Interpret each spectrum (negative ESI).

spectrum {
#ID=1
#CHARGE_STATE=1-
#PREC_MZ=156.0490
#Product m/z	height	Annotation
156.049	100	C7H10NOS- (precursor)
57.975	62	CNS-
129.038	43	C6H9OS-
112.077	10	C6H10NO-
86.007	4	C3H4NS-
103.022	4	C4H7OS-
112.994	3
58.995	3	C2H3S-
}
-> C7H10NOS-; most likely C7H11NOS as [M-H]-. No structure assigned. Retention time: 8.5 min.

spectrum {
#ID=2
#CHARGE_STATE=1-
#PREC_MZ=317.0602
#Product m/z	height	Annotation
126.002	100	C5H4NOS-
102.002	19	C3H4NOS-
182.016	10	C7H6N2O2S-•
56.980	7	C2HS-
57.975	6	CNS-
273.070	3
}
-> C15H13N2O4S-; most likely C15H14N2O4S as [M-H]-. No structure assigned. Class: Carboxylic acids and derivatives. Retention time: 8.5 min.

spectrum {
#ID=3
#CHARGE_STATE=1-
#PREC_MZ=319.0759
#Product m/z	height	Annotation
164.072	100	C9H10NO2-
57.975	69	CNS-
118.066	36	C8H8N-
147.045	25	C9H7O2-
187.088	21	C11H11N2O-
156.013	20	C6H6NO2S-
130.033	17	C5H8NOS-
199.088	17	C12H11N2O-
96.045	17	C5H6NO-
141.013	16	C5H5N2OS-
95.025	13	C4H3N2O-
128.018	12	C5H6NOS-
276.057	12	C13H12N2O3S-•
142.021	11	C5H6N2OS-•
190.051	11	C10H8NO3-
232.068	10	C12H12N2OS-•
59.013	9	C2H3O2-
74.991	8	C2H3OS-
241.098	8	C14H13N2O2-
127.998	6
129.013	5	C4H5N2OS-
233.076	4	C12H13N2OS-
102.002	4	C3H4NOS-
162.038	4
184.032	3
277.065	3
72.009	3
150.044	3
}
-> C15H15N2O4S-; most likely C15H16N2O4S as [M-H]-. No structure assigned. Class: Carboxylic acids and derivatives. Retention time: 8.6 min.

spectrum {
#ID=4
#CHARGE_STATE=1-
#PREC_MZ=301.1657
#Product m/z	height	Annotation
91.040	100	C3H7O3-
59.013	32	C2H3O2-
89.024	23	C3H5O3-
78.959	8
71.013	8	C3H3O2-
137.134	3
}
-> Best ion formula, uncertain: C15H25O6-. Retention time: 8.7 min.

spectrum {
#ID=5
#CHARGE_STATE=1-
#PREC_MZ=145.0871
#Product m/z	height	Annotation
145.087	100	C7H13O3- (precursor)
59.013	78	C2H3O2-
99.082	53	C6H11O-
101.061	18	C5H9O2-
73.040	10
83.050	5	C5H7O-
73.029	3
87.045	3
127.077	3
87.009	2
}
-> Composition C7H13O3-; not identified further. Retention time: 8.7 min.

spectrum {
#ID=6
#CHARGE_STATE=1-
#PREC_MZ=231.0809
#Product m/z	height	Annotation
197.093	100	C9H13N2O3-
185.093	82	C8H13N2O3-
116.072	51	C5H10NO2-
112.077	42	C6H10NO-
231.081	24	C9H15N2O3S- (precursor)
153.104	17	C8H13N2O-
141.104	17	C7H13N2O-
}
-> C9H15N2O3S-; most likely C9H16N2O3S as [M-H]-. No structure assigned. Class: Carboxylic acids and derivatives. Retention time: 8.8 min.

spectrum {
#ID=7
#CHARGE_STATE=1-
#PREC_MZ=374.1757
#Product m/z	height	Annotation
88.040	100	C3H6NO2-
178.088	14	C10H12NO2-
58.029	12	C2H4NO-
201.125	11	C9H17N2O3-
226.091	8	C11H16NO2S-
374.175	8	C16H28N3O5S- (precursor)
240.172	6	C12H22N3O2-
183.114	5	C9H15N2O2-
282.280	4
157.135	3
288.175	3
}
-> C16H28N3O5S-; most likely C16H29N3O5S as [M-H]-. No structure assigned. Class: Carboxylic acids and derivatives. Retention time: 8.9 min.
Possible structures for C16H29N3O5S [M-H]- (probability): CSCCC(NC(C)=O)C(=O)NC(CC(C)C)C(=O)NC(C)C(=O)O (in silico): 0.14; CCC(C)C(NC(=O)C(CCSC)NC(C)=O)C(=O)NC(C)C(=O)O (in silico): 0.04; something else: 0.82

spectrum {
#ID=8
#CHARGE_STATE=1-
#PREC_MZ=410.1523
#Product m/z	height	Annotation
88.040	100	C3H6NO2-
374.176	46	C16H28N3O5S-
178.088	26	C10H12NO2-
226.091	18	C11H16NO2S-
58.029	11	C2H4NO-
201.125	10	C9H17N2O3-
288.176	6	C13H26N3O2S-
285.128	6	C13H21N2O3S-
240.172	4	C12H22N3O2-
}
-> C16H29ClN3O5S-; most likely C16H29N3O5S as [M+Cl]-. No structure assigned. Class: Carboxylic acids and derivatives. Retention time: 8.9 min.
Possible structures for C16H29N3O5S [M+Cl]- (probability): CSCCC(NC(C)=O)C(=O)NC(CC(C)C)C(=O)NC(C)C(=O)O (in silico): 0.07; CCC(C)C(NC(=O)C(CCSC)NC(C)=O)C(=O)NC(C)C(=O)O (in silico): 0.03; something else: 0.90

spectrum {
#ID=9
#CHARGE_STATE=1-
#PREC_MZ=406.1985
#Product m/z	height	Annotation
130.087	100	C6H12NO2-
115.051	77	C4H7N2O2-
186.056	45	C11H8NO2-
376.188	41	C19H26N3O5-
216.139	18	C14H18NO-
277.156	16	C15H21N2O3-
73.040	16	C2H5N2O-
58.029	16	C2H4NO-
216.067	15	C12H10NO3-
245.093	12	C13H13N2O3-
97.041	8	C4H5N2O-
257.094	6	C14H13N2O3-
174.056	4
116.051	4
}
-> C20H28N3O6-; most likely C20H29N3O6 as [M-H]-. No structure assigned. Class: Polypeptides. Retention time: 8.9 min.
Possible structures for C20H29N3O6 [M-H]- (probability): CC(=O)NC(CO)C(=O)NC(Cc1ccccc1)C(=O)NC(CC(C)C)C(=O)O (in silico): 0.18; something else: 0.82

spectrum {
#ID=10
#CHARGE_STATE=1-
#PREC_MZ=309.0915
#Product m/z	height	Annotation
164.072	100	C9H10NO2-
127.051	86	C5H7N2O2-
263.104	57	C13H15N2O4-
118.066	55	C8H8N-
99.056	44	C4H7N2O-
109.041	37	C5H5N2O-
275.104	23	C14H15N2O4-
147.045	22	C9H7O2-
190.051	18	C10H8NO3-
58.029	12	C2H4NO-
187.088	11	C11H11N2O-
115.051	10	C4H7N2O2-
84.045	9	C4H6NO-
189.104	8	C11H13N2O-
91.055	6	C7H7-
148.077	6	C9H10NO-
231.114	6	C13H15N2O2-
97.041	6	C4H5N2O-
309.091	5	C14H17N2O4S- (precursor)
201.103	5	C12H13N2O-
203.119	5	C12H15N2O-
213.104	5	C13H13N2O-
174.092	5	C11H12NO-
233.093	4
112.040	3
}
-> C14H17N2O4S-; most likely C14H18N2O4S as [M-H]-. No structure assigned. Class: Carboxylic acids and derivatives. Retention time: 9.3 min.
Possible structures for C14H18N2O4S [M-H]- (probability): CC(=O)NC(CS)C(=O)NC(Cc1ccccc1)C(=O)O (in silico): 0.15; something else: 0.85

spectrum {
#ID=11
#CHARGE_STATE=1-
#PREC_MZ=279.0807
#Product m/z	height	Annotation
164.072	100	C9H10NO2-
233.093	71	C12H13N2O3-
245.093	70	C13H13N2O3-
201.104	66	C12H13N2O-
189.104	52	C11H13N2O-
110.049	48	C5H6N2O-•
97.041	42	C4H5N2O-
109.041	30	C5H5N2O-
147.045	25	C9H7O2-
160.077	19	C10H10NO-
172.077	12	C11H10NO-
91.055	10	C7H7-
279.081	9	C13H15N2O3S- (precursor)
118.066	8	C8H8N-
85.041	6	C3H5N2O-
174.092	4
132.082	4
95.025	3
}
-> Composition C13H15N2O3S-; not identified further. Class: Carboxylic acids and derivatives. Retention time: 9.5 min.

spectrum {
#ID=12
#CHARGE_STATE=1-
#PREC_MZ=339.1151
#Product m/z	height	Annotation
303.139	100	C13H23N2O4S-
130.087	96	C6H12NO2-
172.044	18	C7H10NO2S-
211.145	16	C11H19N2O2-
164.072	13	C9H10NO2-
245.093	11
169.135	8	C9H17N2O-
98.061	8	C5H8NO-
261.128	7	C11H21N2O3S-
217.138	7	C10H21N2OS-
141.067	6	C6H9N2O2-
279.081	5
147.045	5	C9H7O2-
259.149	5	C12H23N2O2S-
233.093	4
201.104	4
58.029	4
191.066	3
}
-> C13H24ClN2O4S-; most likely C13H24N2O4S as [M+Cl]-. No structure assigned. Class: Carboxylic acids and derivatives. Another ion of the same compound would help confirm this. Retention time: 9.6 min.

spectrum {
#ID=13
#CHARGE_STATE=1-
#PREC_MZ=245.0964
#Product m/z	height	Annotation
211.109	100	C10H15N2O3-
199.109	77	C9H15N2O3-
130.087	69	C6H12NO2-
126.092	37	C7H12NO-
167.119	22	C9H15N2O-
155.119	16	C8H15N2O-
245.096	13	C10H17N2O3S- (precursor)
110.049	12	C5H6N2O-•
97.041	10	C4H5N2O-
109.041	7	C5H5N2O-
149.109	5	C9H13N2-
160.077	4
201.103	3
}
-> Composition C10H17N2O3S-; not identified further. Class: Carboxylic acids and derivatives. Retention time: 9.6 min.

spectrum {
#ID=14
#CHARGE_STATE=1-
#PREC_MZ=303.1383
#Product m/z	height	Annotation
130.087	100	C6H12NO2-
303.139	19	C13H23N2O4S- (precursor)
211.145	15	C11H19N2O2-
172.044	14	C7H10NO2S-
169.135	11	C9H17N2O-
98.061	10	C5H8NO-
261.128	6	C11H21N2O3S-
217.138	4	C10H21N2OS-
58.029	4
128.108	4
}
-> Composition C13H23N2O4S-; not identified further. Class: Carboxylic acids and derivatives. Retention time: 9.6 min.

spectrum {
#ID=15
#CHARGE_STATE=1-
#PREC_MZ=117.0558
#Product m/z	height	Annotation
59.013	100	C2H3O2-
117.056	49	C5H9O3- (precursor)
99.926	40
73.029	20	C3H5O2-
71.050	9	C4H7O-
}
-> Composition C5H9O3-; not identified further. Retention time: 9.6 min.

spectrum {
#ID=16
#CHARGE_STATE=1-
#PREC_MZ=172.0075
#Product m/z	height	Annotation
128.018	100	C5H6NOS-
101.007	62	C4H5OS-
128.051	54
57.975	46	CNS-
134.865	43
136.863	38
58.996	33	C2H3S-
86.991	18	C3H3OS-
94.030	14	C5H4NO-
86.007	14	C3H4NS-
130.087	12
128.108	10
96.009	7	C4H2NO2-
84.999	4
}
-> Composition C6H6NO3S-; not identified further. Retention time: 9.7 min.

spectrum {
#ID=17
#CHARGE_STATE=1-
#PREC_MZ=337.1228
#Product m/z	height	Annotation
164.072	100	C9H10NO2-
141.067	53	C6H9N2O2-
189.070	37
147.045	32	C9H7O2-
99.056	21	C4H7N2O-
98.061	18	C5H8NO-
203.119	17	C12H15N2O-
172.044	13	C7H10NO2S-
337.123	13	C16H21N2O4S- (precursor)
251.122	10	C13H19N2OS-
58.029	9	C2H4NO-
147.060	8	C5H11N2OS-
245.130	6	C14H17N2O2-
123.056	6	C6H7N2O-
162.093	6	C10H12NO-
115.051	5	C4H7N2O2-
295.113	4	C14H19N2O3S-
72.009	4
91.055	3
}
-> Composition C16H21N2O4S-; not identified further. Class: Carboxylic acids and derivatives. Retention time: 9.7 min.

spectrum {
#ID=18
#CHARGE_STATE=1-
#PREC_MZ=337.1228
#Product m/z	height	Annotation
155.083	100	C7H11N2O2-
164.072	74	C9H10NO2-
291.135	39	C15H19N2O4-
97.041	31	C4H5N2O-
201.104	31	C12H13N2O-
303.135	30	C16H19N2O4-
118.066	19	C8H8N-
113.072	16	C5H9N2O-
147.045	13	C9H7O2-
217.135	12	C13H17N2O-
189.103	9	C11H13N2O-
109.041	8	C5H5N2O-
241.135	6	C15H17N2O-
112.077	5	C6H10NO-
137.072	5	C7H9N2O-
91.055	4	C7H7-
}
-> C16H21N2O4S-; most likely C16H22N2O4S as [M-H]-. No structure assigned. Class: Carboxylic acids and derivatives. Retention time: 10.1 min.

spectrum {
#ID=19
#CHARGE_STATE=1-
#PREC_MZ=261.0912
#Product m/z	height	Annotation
175.091	100	C7H15N2OS-
127.088	45	C6H11N2O-
148.044	43	C5H10NO2S-
261.091	25	C10H17N2O4S- (precursor)
169.098	16	C8H13N2O2-
171.078	14	C7H11N2O3-
213.088	12	C9H13N2O4-
217.102	8	C9H17N2O2S-
112.040	6	C5H6NO2-
219.081	4
}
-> C10H17N2O4S-; most likely C10H18N2O4S as [M-H]-. No structure assigned. Class: Carboxylic acids and derivatives. Retention time: 10.5 min.
Possible structures for C10H18N2O4S [M-H]- (probability): 2-(2-acetamidopropanoylamino)-4-methylsulfanylbutanoic acid, CSCCC(NC(=O)C(C)NC(C)=O)C(=O)O (in silico): 0.22; something else: 0.78

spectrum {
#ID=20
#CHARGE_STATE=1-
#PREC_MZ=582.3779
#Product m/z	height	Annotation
283.264	100	C18H35O2-
224.069	12	C7H15NO5P-
59.013	11
78.959	3	O3P-
}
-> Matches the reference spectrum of LPC 18:0: C26H54NO7P, ion [M+CH3COO]-. Branching and the place of the chain on the backbone are not determined. Belongs to lysophosphatidylcholine. Retention time: 10.9 min.

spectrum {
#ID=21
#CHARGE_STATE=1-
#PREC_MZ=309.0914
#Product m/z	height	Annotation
164.072	100	C9H10NO2-
127.051	80	C5H7N2O2-
263.104	50	C13H15N2O4-
118.066	47	C8H8N-
99.056	41	C4H7N2O-
109.041	32	C5H5N2O-
147.045	21	C9H7O2-
275.104	21	C14H15N2O4-
187.088	12	C11H11N2O-
190.051	12	C10H8NO3-
115.051	9	C4H7N2O2-
58.029	9	C2H4NO-
84.045	8	C4H6NO-
189.104	7	C11H13N2O-
203.120	7	C12H15N2O-
231.114	6	C13H15N2O2-
97.041	6	C4H5N2O-
91.055	6	C7H7-
201.103	5	C12H13N2O-
174.092	5	C11H12NO-
309.091	5	C14H17N2O4S- (precursor)
148.077	4
}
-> C14H17N2O4S-; most likely C14H18N2O4S as [M-H]-. No structure assigned. Class: Carboxylic acids and derivatives. Retention time: 11.0 min.
Possible structures for C14H18N2O4S [M-H]- (probability): CC(=O)NC(CS)C(=O)NC(Cc1ccccc1)C(=O)O (in silico): 0.15; something else: 0.85

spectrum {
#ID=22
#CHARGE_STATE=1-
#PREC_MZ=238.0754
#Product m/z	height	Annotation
80.965	100	HO3S-
206.049	58	C7H12NO4S-
238.076	34	C8H16NO5S- (precursor)
165.010	25
79.957	22
136.007	17	C3H6NO3S-
}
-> C8H16NO5S-; most likely C8H17NO5S as [M-H]-. No structure assigned. Retention time: 11.4 min.

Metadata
Source: Mus musculus
Mass spectrometer: Thermo Exactive Plus Orbitrap
Time: 9 h
Material: bone marrow-derived macrophages
Genotype: wild type
Treatment: cystine starvation
Method: HILIC, negative mode
Run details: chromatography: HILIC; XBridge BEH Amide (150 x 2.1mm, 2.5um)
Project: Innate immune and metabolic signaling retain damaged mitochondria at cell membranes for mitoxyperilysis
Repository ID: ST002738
